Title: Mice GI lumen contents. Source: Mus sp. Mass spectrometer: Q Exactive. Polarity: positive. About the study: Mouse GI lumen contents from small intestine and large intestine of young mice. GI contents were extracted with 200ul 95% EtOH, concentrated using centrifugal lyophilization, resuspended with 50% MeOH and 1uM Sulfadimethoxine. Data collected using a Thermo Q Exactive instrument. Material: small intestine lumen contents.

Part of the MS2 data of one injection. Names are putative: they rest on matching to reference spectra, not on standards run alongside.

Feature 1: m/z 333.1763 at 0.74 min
> m=58.958 i=5
> m=60.045 i=22 C2H6NO+
> m=72.081 i=18 C4H10N+
> m=84.045 i=9 C4H6NO+
> m=84.081 i=23 C5H10N+
> m=86.096 i=100 C5H12N+
> m=87.100 i=14
> m=101.071 i=6 C4H9N2O+
> m=101.107 i=6 C5H13N2+
> m=101.932 i=5
> m=115.050 i=16 C4H7N2O2+
> m=117.066 i=19 C4H9N2O2+
> m=129.102 i=11 C6H13N2O+
> m=130.050 i=10 C5H8NO3+
> m=130.065 i=32 C9H8N+
> m=132.081 i=8 C9H10N+
> m=132.102 i=57 C6H14NO2+
> m=143.118 i=28 C7H15N2O+
> m=145.061 i=24 C5H9N2O3+
> m=147.076 i=26 C5H11N2O3+
> m=149.060 i=7 C9H9O2+
> m=157.061 i=45 C6H9N2O3+
> m=159.091 i=36 C10H11N2+
> m=160.095 i=6
> m=170.060 i=33 C11H8NO+
> m=175.071 i=15 C6H11N2O4+
> m=184.072 i=8 C7H10N3O3+
> m=185.165 i=13 C10H21N2O+
> m=189.123 i=50 C8H17N2O3+
> m=190.127 i=6
> m=201.105 i=5
> m=202.082 i=17 C7H12N3O4+
> m=203.066 i=26 C7H11N2O5+
> m=270.144 i=6 C12H20N3O4+ (loss of CH5NO2)
> m=299.102 i=17
> m=315.165 i=7
Annotation: Ion C13H25N4O6+, likely [M+H]+ of C13H24N4O6; structure open. Likely class: Polypeptides.
Ranked candidates for C13H24N4O6 [M+H]+: Gly-Ser-Gly-Leu, CC(C)CC(NC(=O)CNC(=O)C(CO)NC(=O)CN)C(=O)O 0.11; CC(C)CC(NC(=O)CNC(=O)CNC(=O)C(N)CO)C(=O)O (in silico) 0.11; CCC(C)C(NC(=O)CNC(=O)CNC(=O)C(N)CO)C(=O)O (in silico) 0.06; something else 0.72

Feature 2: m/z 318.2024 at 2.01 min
> m=72.081 i=8 C4H10N+
> m=86.096 i=14 C5H12N+
> m=87.055 i=7 C3H7N2O+
> m=114.091 i=8 C6H12NO+
> m=159.113 i=100 C7H15N2O2+
> m=160.116 i=11
> m=187.107 i=24 C8H15N2O3+
> m=187.965 i=6
> m=268.856 i=6
> m=274.168 i=5
Annotation: Ion C14H28N3O5+, likely [M+H]+ of C14H27N3O5; structure open.
Ranked candidates for C14H27N3O5 [M+H]+: Ser-Val-Leu, CC(C)CC(NC(=O)C(NC(=O)C(N)CO)C(C)C)C(=O)O 0.15; Ser-Val-Ile, CCC(C)C(NC(=O)C(NC(=O)C(N)CO)C(C)C)C(=O)O 0.12; something else 0.73

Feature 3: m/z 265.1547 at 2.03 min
> m=55.055 i=7 C4H7+
> m=62.910 i=1
> m=72.081 i=100 C4H10N+ valine immonium
> m=72.986 i=1
> m=73.085 i=4
> m=77.926 i=1
> m=91.890 i=1
> m=115.874 i=1
> m=120.081 i=11 C8H10N+ phenylalanine immonium
> m=146.118 i=1
> m=166.086 i=15 C9H12NO2+ (piece *NC(Cc1ccccc1)C(=O)O)
> m=167.090 i=2
> m=225.915 i=1
> m=265.155 i=4 C14H21N2O3+ precursor
Annotation: Neutral formula C14H20N2O3 ([M+H]+); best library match Valylphenylalanine, SMILES CC(C)C(N)C(=O)NC(Cc1ccccc1)C(=O)O. A positional isomer or stereoisomer could give the same spectrum.

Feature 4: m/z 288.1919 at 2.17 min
> m=55.055 i=4
> m=70.029 i=8 C3H4NO+
> m=72.081 i=41 C4H10N+
> m=86.096 i=100 C5H12N+
> m=87.100 i=5
> m=88.039 i=14 C3H6NO2+
> m=90.977 i=89
> m=118.087 i=4 C5H12NO2+
> m=123.956 i=5
> m=129.102 i=44 C6H13N2O+
> m=130.050 i=4
> m=130.105 i=5
> m=132.102 i=28 C6H14NO2+
> m=143.118 i=18 C7H15N2O+
> m=157.097 i=15 C7H13N2O2+
> m=158.045 i=9 C6H8NO4+
> m=173.989 i=4
> m=175.108 i=7 C7H15N2O3+
> m=189.123 i=11 C8H17N2O3+ (loss of C5H9NO)
> m=201.124 i=7 C9H17N2O3+ (loss of C4H9NO)
> m=220.934 i=30
Annotation: Ion C13H26N3O4+, likely [M+H]+ of C13H25N3O4; structure open.

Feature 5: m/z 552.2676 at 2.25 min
> m=70.065 i=100 C4H8N+
> m=75.954 i=5
> m=86.096 i=8 C5H12N+
> m=90.904 i=5
> m=98.960 i=6
> m=120.081 i=9 C8H10N+
> m=171.113 i=32 C8H15N2O2+
> m=185.092 i=12 C8H13N2O3+
> m=199.108 i=35 C9H15N2O3+
> m=207.113 i=20 C11H15N2O2+
> m=221.112 i=11
> m=236.957 i=7
> m=282.144 i=11 C13H20N3O4+
> m=300.155 i=7 C13H22N3O5+
> m=318.165 i=40 C13H24N3O6+
> m=378.659 i=7
> m=381.666 i=7
> m=391.782 i=6
Annotation: Ion C25H38N5O9+, likely [M+H]+ of C25H37N5O9; structure open.
Ranked candidates for C25H37N5O9 [M+H]+: CC(O)C(NC(=O)C(NC(=O)C1CCCN1C(=O)C(Cc1ccccc1)NC(=O)C(N)CO)C(C)O)C(=O)O (in silico) 0.20; something else 0.80

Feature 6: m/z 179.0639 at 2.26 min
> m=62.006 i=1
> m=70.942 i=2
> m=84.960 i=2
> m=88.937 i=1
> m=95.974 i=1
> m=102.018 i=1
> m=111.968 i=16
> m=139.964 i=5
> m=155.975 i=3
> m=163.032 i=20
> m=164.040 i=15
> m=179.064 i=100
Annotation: Not annotated.

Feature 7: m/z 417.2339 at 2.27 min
> m=70.065 i=5 C4H8N+
> m=72.081 i=100 C4H10N+
> m=84.044 i=5 C4H6NO+
> m=86.096 i=84 C5H12N+
> m=90.977 i=9
> m=102.055 i=7 C4H8NO2+
> m=116.055 i=5
> m=132.102 i=11 C6H14NO2+
> m=141.066 i=14 C6H9N2O2+
> m=143.118 i=13 C7H15N2O+
> m=159.076 i=12 C6H11N2O3+
> m=161.845 i=4
> m=171.113 i=5 C8H15N2O2+
> m=187.071 i=24 C7H11N2O4+
> m=189.124 i=9 C8H17N2O3+
> m=191.813 i=5
> m=201.123 i=28 C9H17N2O3+
> m=204.779 i=4
> m=229.118 i=22 C10H17N2O4+
> m=231.170 i=9 C11H23N2O3+
> m=247.128 i=6 C10H19N2O5+
> m=262.959 i=5
> m=286.139 i=7 C12H20N3O5+
> m=329.267 i=5
> m=353.652 i=4
Annotation: Ion C18H33N4O7+, likely [M+H]+ of C18H32N4O7; structure open.

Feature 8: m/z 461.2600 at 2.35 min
> m=70.065 i=8 C4H8N+
> m=72.081 i=23 C4H10N+
> m=74.060 i=11 C3H8NO+
> m=86.096 i=100 C5H12N+
> m=99.921 i=6
> m=104.053 i=7
> m=119.060 i=6 C7H7N2+
> m=128.119 i=7
> m=143.947 i=7
> m=148.060 i=12 C5H10NO4+
> m=173.129 i=53 C8H17N2O2+
> m=187.144 i=9 C9H19N2O2+
> m=201.123 i=25 C9H17N2O3+
> m=229.119 i=13 C10H17N2O4+
> m=233.149 i=11 C10H21N2O4+
> m=236.194 i=7
> m=261.144 i=36 C11H21N2O5+
> m=266.103 i=7
> m=301.810 i=7
> m=319.101 i=6
> m=330.165 i=13 C14H24N3O6+
> m=383.173 i=6
Annotation: Ion C20H37N4O8+, likely [M+H]+ of C20H36N4O8; structure open.

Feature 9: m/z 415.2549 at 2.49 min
> m=51.059 i=4
> m=60.922 i=4
> m=64.953 i=5
> m=65.968 i=4
> m=70.065 i=32 C4H8N+
> m=72.020 i=6
> m=72.081 i=44 C4H10N+
> m=86.096 i=100 C5H12N+
> m=87.100 i=5
> m=111.044 i=6 C6H7O2+
> m=115.969 i=4
> m=116.071 i=51 C5H10NO2+
> m=129.103 i=6 C6H13N2O+
> m=133.086 i=6 C6H13O3+
> m=143.118 i=11 C7H15N2O+
> m=150.007 i=5
> m=159.112 i=14 C7H15N2O2+
> m=171.113 i=5 C8H15N2O2+
> m=172.072 i=6 C6H10N3O3+
> m=173.128 i=95 C8H17N2O2+
> m=174.132 i=7
> m=180.948 i=5
> m=187.108 i=16 C8H15N2O3+
> m=201.124 i=76 C9H17N2O3+
> m=202.127 i=9
> m=215.139 i=33 C10H19N2O3+
> m=229.154 i=9 C11H21N2O3+
> m=243.134 i=6 C11H19N2O4+
> m=247.111 i=13
> m=255.169 i=6 C13H23N2O3+
> m=300.192 i=17 C14H26N3O4+
> m=342.412 i=5
> m=387.431 i=5
Annotation: Ion C19H35N4O6+, likely [M+H]+ of C19H34N4O6; structure open.
Ranked candidates for C19H34N4O6 [M+H]+: CC(C)CC(N)C(=O)NC(CO)C(=O)NC(C(=O)N1CCCC1C(=O)O)C(C)C (in silico) 0.08; CCC(C)C(N)C(=O)NC(CO)C(=O)NC(C(=O)N1CCCC1C(=O)O)C(C)C (in silico) 0.04; something else 0.88

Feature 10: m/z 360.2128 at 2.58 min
> m=69.070 i=3
> m=70.065 i=7 C4H8N+
> m=72.081 i=7 C4H10N+
> m=85.040 i=4
> m=86.096 i=100 C5H12N+
> m=87.100 i=4
> m=88.039 i=2
> m=104.053 i=2
> m=129.102 i=3
> m=132.081 i=12 C9H10N+
> m=132.102 i=9 C6H14NO2+
> m=146.890 i=2
> m=148.176 i=2
> m=155.042 i=2
> m=155.070 i=2
> m=155.118 i=2
> m=159.091 i=4 C10H11N2+
> m=180.987 i=2
> m=183.113 i=11 C9H15N2O2+
> m=185.128 i=2
> m=187.087 i=9 C11H11N2O+
> m=188.070 i=5 C11H10NO2+
> m=200.139 i=2
> m=201.124 i=25 C9H17N2O3+
> m=202.127 i=2
> m=205.097 i=2
> m=215.139 i=2
> m=216.114 i=10 C14H16O2+•
> m=216.122 i=2
> m=229.118 i=21 C10H17N2O4+
> m=230.122 i=3
> m=244.108 i=12 C13H14N3O2+
> m=247.129 i=11 C10H19N2O5+
> m=308.942 i=3
> m=317.078 i=2
Annotation: Ion C16H30N3O6+, likely [M+H]+ of C16H29N3O6; structure open.

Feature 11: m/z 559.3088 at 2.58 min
> m=63.062 i=3
> m=70.065 i=8 C4H8N+
> m=72.081 i=22 C4H10N+
> m=86.096 i=55 C5H12N+
> m=87.055 i=10 C3H7N2O+
> m=87.100 i=3
> m=88.039 i=7 C3H6NO2+
> m=90.976 i=4
> m=101.071 i=4 C4H9N2O+
> m=127.087 i=5 C6H11N2O+
> m=141.102 i=10 C7H13N2O+
> m=149.114 i=3
> m=155.118 i=22 C8H15N2O+
> m=173.128 i=4
> m=183.113 i=16 C9H15N2O2+
> m=187.108 i=37 C8H15N2O3+
> m=200.140 i=100 C9H18N3O2+
> m=201.143 i=8
> m=211.108 i=26 C10H15N2O3+
> m=215.102 i=18 C9H15N2O4+
> m=228.134 i=49 C10H18N3O3+
> m=229.118 i=4 C10H17N2O4+
> m=229.138 i=7
> m=239.102 i=6 C11H15N2O4+
> m=281.112 i=4
> m=284.124 i=6 C12H18N3O5+
> m=310.950 i=3
> m=326.135 i=8 C14H20N3O6+
> m=332.182 i=4
> m=337.111 i=3
> m=343.160 i=31 C14H23N4O6+
> m=344.164 i=4
> m=442.228 i=3
> m=453.837 i=3
> m=458.726 i=3
> m=540.471 i=3
Annotation: Ion C24H43N6O9+, likely [M+H]+ of C24H42N6O9; structure open. Likely class: Polypeptides.
Ranked candidates for C24H42N6O9 [M+H]+: CC(C)CC(NC(=O)C(N)CC(N)=O)C(=O)NC(CC(=O)O)C(=O)NC(C(=O)NC(C(=O)O)C(C)C)C(C)C (in silico) 0.18; something else 0.82

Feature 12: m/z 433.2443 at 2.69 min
> m=58.966 i=3
> m=58.969 i=3
> m=70.065 i=10 C4H8N+
> m=72.081 i=19 C4H10N+
> m=86.096 i=11 C5H12N+
> m=90.977 i=8
> m=91.890 i=4
> m=99.990 i=3
> m=116.071 i=68 C5H10NO2+
> m=118.141 i=3
> m=120.081 i=100 C8H10N+
> m=121.084 i=10
> m=125.961 i=3
> m=143.118 i=41 C7H15N2O+
> m=171.113 i=25 C8H15N2O2+
> m=220.934 i=6
> m=263.139 i=39 C14H19N2O3+
> m=264.142 i=5
> m=273.160 i=7 C16H21N2O2+
> m=303.871 i=3
> m=335.301 i=4
Annotation: Ion C22H33N4O5+, likely [M+H]+ of C22H32N4O5; structure open. Likely class: Polypeptides.
Ranked candidates for C22H32N4O5 [M+H]+: CC(N)C(=O)NC(C(=O)NC(Cc1ccccc1)C(=O)N1CCCC1C(=O)O)C(C)C (in silico) 0.14; something else 0.86

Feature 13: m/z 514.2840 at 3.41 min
> m=81.070 i=7 C6H9+
> m=93.070 i=5 C7H9+
> m=95.085 i=8 C7H11+
> m=105.070 i=7 C8H9+
> m=107.086 i=9 C8H11+
> m=109.101 i=5 C8H13+
> m=119.086 i=5 C9H11+
> m=126.022 i=100 C2H8NO3S+
> m=133.101 i=5 C10H13+
> m=143.086 i=5 C11H11+
> m=145.101 i=9 C11H13+
> m=147.117 i=8 C11H15+
> m=157.101 i=6 C12H13+
> m=159.117 i=15 C12H15+
> m=161.132 i=7 C12H17+
> m=171.117 i=11 C13H15+
> m=173.132 i=8 C13H17+
> m=185.133 i=6 C14H17+
> m=197.133 i=17 C15H17+
> m=199.148 i=14 C15H19+
> m=211.148 i=6 C16H19+
> m=213.164 i=14 C16H21+
> m=215.143 i=5 C15H19O+
> m=224.059 i=10
> m=225.127 i=6 C16H17O+
> m=227.179 i=7
> m=253.195 i=21 C19H25+
> m=307.242 i=35 C23H31+
> m=308.245 i=9
> m=317.226 i=5
> m=325.252 i=7 C23H33O+
> m=335.237 i=22 C24H31O+
> m=353.247 i=7 C24H33O2+
> m=460.251 i=7
> m=478.262 i=27
> m=479.265 i=8
Annotation: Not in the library, but it fragments like a known compound (CC(CCC(=O)NCCS(=O)(=O)O)C1CCC2C3C(=O)CC4CC(O)CCC4(C)C3CC(=O)C12C) offset by +2.0157 = +H2. So [M+H]+ of C26H43NO7S. Treat the relationship as a lead only.

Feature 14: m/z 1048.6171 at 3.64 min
> m=85.065 i=4
> m=105.070 i=4
> m=107.086 i=6 C8H11+
> m=126.022 i=70 C2H8NO3S+
> m=131.086 i=4
> m=133.101 i=4
> m=145.101 i=6 C11H13+
> m=147.117 i=5 C11H15+
> m=157.101 i=4 C12H13+
> m=159.117 i=12 C12H15+
> m=161.132 i=4 C12H17+
> m=183.117 i=4 C14H15+
> m=185.133 i=5 C14H17+
> m=199.148 i=12 C15H19+
> m=208.064 i=21 C7H14NO4S+
> m=209.132 i=30
> m=211.148 i=6 C16H19+
> m=213.164 i=14 C16H21+
> m=225.163 i=5 C17H21+
> m=227.143 i=28 C16H19O+
> m=227.179 i=12 C17H23+
> m=228.146 i=4
> m=229.159 i=4
> m=241.158 i=4
> m=241.195 i=6 C18H25+
> m=319.242 i=37
> m=320.245 i=8
> m=337.252 i=73
> m=338.256 i=19
> m=462.267 i=100
> m=463.270 i=25
> m=480.277 i=31
> m=481.280 i=8
> m=498.288 i=15
> m=499.292 i=4
> m=516.300 i=5
Annotation: Ion formula C52H94N3O14S2+; adduct and structure open. This ion alone may not settle the call.

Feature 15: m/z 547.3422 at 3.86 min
> m=81.070 i=5 C6H9+
> m=91.892 i=5
> m=95.085 i=6 C7H11+
> m=107.086 i=8 C8H11+
> m=109.101 i=8 C8H13+
> m=126.022 i=100 C2H8NO3S+
> m=135.117 i=6 C10H15+
> m=143.085 i=5 C11H11+
> m=145.101 i=22 C11H13+
> m=157.101 i=9 C12H13+
> m=159.117 i=14 C12H15+
> m=161.132 i=7 C12H17+
> m=171.117 i=5 C13H15+
> m=175.148 i=7 C13H19+
> m=194.049 i=6 C6H12NO4S+
> m=199.149 i=11 C15H19+
> m=211.148 i=5 C16H19+
> m=213.164 i=13 C16H21+
> m=222.079 i=21 C8H16NO4S+
> m=223.148 i=12
> m=225.164 i=5 C17H21+
> m=227.179 i=15 C17H23+
> m=241.158 i=17 C17H21O+
> m=241.195 i=12 C18H25+
> m=251.179 i=5
> m=253.195 i=13 C19H25+
> m=259.906 i=5
> m=333.257 i=9
> m=351.268 i=30
> m=352.271 i=10
> m=379.298 i=9 C19H43N2O3S+
> m=397.310 i=13
> m=415.320 i=8
> m=476.282 i=82 C27H42NO4S+ (loss of H9NO3)
> m=477.286 i=25
> m=494.292 i=14 C27H44NO5S+ (loss of 2 H2O + NH3)
Annotation: Ion C27H51N2O7S+, likely [M+NH4]+ of C27H47NO7S; structure open. Likely class: Steroids and steroid derivatives.
Ranked candidates for C27H47NO7S [M+NH4]+: CC(CCCC(=O)NCCS(=O)(=O)O)C1CCC2C3C(O)CC4CC(O)CCC4(C)C3CC(O)C12C (in silico) 0.12; something else 0.88

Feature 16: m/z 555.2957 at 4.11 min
> m=56.986 i=4
> m=81.070 i=8 C6H9+
> m=85.028 i=15 C4H5O2+
> m=91.054 i=6 C7H7+
> m=91.890 i=5
> m=95.086 i=7 C7H11+
> m=105.070 i=5 C8H9+
> m=106.041 i=5
> m=130.050 i=7
> m=151.925 i=5
> m=156.085 i=5
> m=267.211 i=9
> m=284.299 i=6
> m=362.225 i=5
> m=439.316 i=27
> m=440.321 i=6
> m=457.329 i=63 C27H46NaO4+ (loss of H2O4S)
> m=458.332 i=16
> m=475.339 i=100 C27H48NaO5+ (loss of SO3)
> m=476.343 i=30
> m=502.301 i=8
> m=552.286 i=6
Annotation: Ion C27H48NaO8S+, likely [M+Na]+ of C27H48O8S; structure open.

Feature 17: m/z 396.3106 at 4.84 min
> m=58.932 i=2
> m=60.081 i=11 C3H10N+
> m=69.070 i=9 C5H9+
> m=70.965 i=2
> m=83.010 i=2
> m=83.086 i=3
> m=85.028 i=100 C4H5O2+
> m=86.032 i=5
> m=97.042 i=3
> m=107.085 i=3
> m=170.821 i=3
> m=210.050 i=3
> m=241.164 i=3
> m=303.241 i=4
> m=396.311 i=34 C23H42NO4+ precursor
Annotation: Ion formula C23H42NO4+; adduct and structure open. Likely class: Fatty Acyls.

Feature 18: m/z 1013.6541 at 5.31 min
> m=56.982 i=3
> m=86.096 i=9 C5H12N+
> m=104.107 i=100 C5H14NO+
> m=105.110 i=4
> m=146.982 i=9 C2H5NaO4P+
> m=156.880 i=3
> m=157.901 i=3
> m=178.100 i=3
> m=300.805 i=4
> m=459.248 i=12
> m=460.253 i=4
> m=490.260 i=4
> m=518.322 i=13 C24H50NNaO7P+
> m=534.801 i=4
> m=692.671 i=4
> m=775.661 i=5
> m=793.212 i=4
> m=865.381 i=4
> m=964.005 i=5
Annotation: Ion formula C48H100N2NaO14P2+; adduct and structure open.
